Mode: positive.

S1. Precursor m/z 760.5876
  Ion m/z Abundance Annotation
  624.906       109
  505.238        82
  504.809        82
  431.156        81
  379.102       104
  374.053        89
  366.148        98
  343.133        86
  291.194        85
  264.269        85
  261.186        92 C17H25O2+
  186.071        97
  184.072      1000
  177.112        86
  175.028       104
  157.133       112
  136.118        83
  113.131       131
Which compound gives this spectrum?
Level 3: PC 34:1 | C42H82NO8P | [M+H]+. Elutes at 411 s.

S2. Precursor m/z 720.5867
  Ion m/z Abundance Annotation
  720.591       114 precursor
  625.503        77
  605.553        78 C39H73O4+
  579.525        90
  577.522        83 C37H69O4+
  574.551        73
  552.480        70
  407.276        73
  393.299       103 C24H41O4+
  392.298        64
  379.222        66
  361.281        72
  348.248        85
  324.235        63
  273.184        68 C18H25O2+
  264.271       165
  185.188        68
  184.074      1000
Identity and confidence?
Level 3: PC O-32:0 | C40H82NO7P | [M+H]+. Sum composition; the individual chains are not resolved. Elutes at 492 s.

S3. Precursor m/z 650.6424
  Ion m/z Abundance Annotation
  647.463       132
  633.635       129
  632.625       236
  630.617       157
  390.303       115
  315.038       115
  293.301       127
  282.281       289 C18H36NO+
  275.133       127
  265.272       146
  264.268      1000
  243.130       116
  207.189       122
  184.216       113
  184.079       130
  165.167       129
  135.128       122
  118.085       138
Identity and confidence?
Fragments are those of a ceramide. Mass fits Cer 18:1;O2/24:0, C42H83NO3, as [M+H]+. Double-bond positions are not determined. Elutes at 549 s.

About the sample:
Mass spectrometer: maXis
Run type: blank
Data set: CF Sputum vs. Food
Tags: sputum
